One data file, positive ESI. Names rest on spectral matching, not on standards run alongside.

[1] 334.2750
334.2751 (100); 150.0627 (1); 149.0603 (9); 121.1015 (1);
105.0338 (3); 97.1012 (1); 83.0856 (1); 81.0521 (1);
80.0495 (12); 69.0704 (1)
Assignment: Composition C21H36NO2+; not identified further. Retention time: 312 s.
Structure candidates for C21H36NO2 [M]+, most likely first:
  16-pyridin-1-ium-1-ylhexadecanoic acid, O=C(O)CCCCCCCCCCCCCCC[n+]1ccccc1: 24%
  something else: 76%
Peak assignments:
  69.0704 = C5H9+
  80.0495 = C5H6N+
  83.0856 = C6H11+
  97.1012 = C7H13+
  105.0338 = C7H5O+
  121.1015 = C9H13+
  149.0603 = C9H9O2+
  334.2751 = C21H36NO2+ (precursor)

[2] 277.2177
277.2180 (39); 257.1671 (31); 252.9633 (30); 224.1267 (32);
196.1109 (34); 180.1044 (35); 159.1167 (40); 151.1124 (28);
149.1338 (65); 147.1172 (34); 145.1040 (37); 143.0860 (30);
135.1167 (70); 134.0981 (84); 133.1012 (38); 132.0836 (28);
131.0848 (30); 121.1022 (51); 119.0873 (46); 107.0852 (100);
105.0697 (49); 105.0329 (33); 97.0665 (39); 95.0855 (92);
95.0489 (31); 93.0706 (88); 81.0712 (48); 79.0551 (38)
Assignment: Composition C18H29O2+; not identified further. Retention time: 316 s.
Peak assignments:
  79.0551 = C6H7+
  81.0712 = C6H9+
  93.0706 = C7H9+
  95.0489 = C6H7O+
  95.0855 = C7H11+
  97.0665 = C6H9O+
  105.0329 = C7H5O+
  105.0697 = C8H9+
  107.0852 = C8H11+
  119.0873 = C9H11+
  121.1022 = C9H13+
  131.0848 = C10H11+
  133.1012 = C10H13+
  135.1167 = C10H15+
  143.0860 = C11H11+
  145.1040 = C11H13+
  147.1172 = C11H15+
  149.1338 = C11H17+
  151.1124 = C10H15O+
  159.1167 = C12H15+
  277.2180 = C18H29O2+ (precursor)

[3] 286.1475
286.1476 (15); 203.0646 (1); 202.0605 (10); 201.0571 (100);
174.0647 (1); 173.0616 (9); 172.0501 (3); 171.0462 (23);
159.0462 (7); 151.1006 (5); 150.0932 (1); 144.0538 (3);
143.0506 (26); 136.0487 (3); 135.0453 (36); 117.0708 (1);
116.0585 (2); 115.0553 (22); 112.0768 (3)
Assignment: Composition C17H20NO3+; not identified further. Retention time: 328 s.
Peak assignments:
  115.0553 = C9H7+
  135.0453 = C8H7O2+
  143.0506 = C10H7O+
  159.0462 = C10H7O2+
  171.0462 = C11H7O2+
  173.0616 = C11H9O2+
  201.0571 = C12H9O3+ (C5H11N lost)
  286.1476 = C17H20NO3+ (precursor)

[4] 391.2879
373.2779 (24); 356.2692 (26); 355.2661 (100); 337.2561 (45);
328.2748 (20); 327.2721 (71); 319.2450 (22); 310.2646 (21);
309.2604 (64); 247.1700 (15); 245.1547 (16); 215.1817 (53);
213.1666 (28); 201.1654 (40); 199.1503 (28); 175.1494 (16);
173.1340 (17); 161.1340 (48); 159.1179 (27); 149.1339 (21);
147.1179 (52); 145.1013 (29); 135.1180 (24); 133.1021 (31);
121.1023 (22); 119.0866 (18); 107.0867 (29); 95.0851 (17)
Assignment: Neutral formula C24H38O4 ([M+H]+); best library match 12-Ketolithocholic acid, SMILES C(=O)(O)CCC(C)C1CCC2C3CCC4CC(O)CCC4(C)C3CC(=O)C12C. Retention time: 324 s.
Peak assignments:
  95.0851 = C7H11+
  107.0867 = C8H11+
  119.0866 = C9H11+
  121.1023 = C9H13+
  133.1021 = C10H13+
  135.1180 = C10H15+
  145.1013 = C11H13+
  147.1179 = C11H15+
  149.1339 = C11H17+
  159.1179 = C12H15+
  161.1340 = C12H17+
  173.1340 = C13H17+
  175.1494 = C13H19+
  199.1503 = C15H19+
  201.1654 = C15H21+
  213.1666 = C16H21+
  215.1817 = C16H23+
  245.1547 = C16H21O2+
  247.1700 = C16H23O2+
  309.2604 = C23H33+ (CH6O4 lost)
  319.2450 = C24H31+ (H8O4 lost)
  327.2721 = C23H35O+ (CH2O2 + H2O lost)
  337.2561 = C24H33O+ (3 H2O lost)
  355.2661 = C24H35O2+ (2 H2O lost)
  373.2779 = C24H37O3+ (H2O lost)

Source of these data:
Species: Homo sapiens
Acquired on: impact
Study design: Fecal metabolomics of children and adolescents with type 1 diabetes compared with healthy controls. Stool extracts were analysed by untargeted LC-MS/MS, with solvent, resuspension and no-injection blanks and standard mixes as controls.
Clinical group: type 1 diabetes
Material: feces
Extract: methanol-water (1:1)
Method: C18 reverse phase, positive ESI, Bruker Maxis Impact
Project: SEED Grants - - Fecal
Keywords: GNPS, SEED Grants, Metabolomics, Fecal
MassIVE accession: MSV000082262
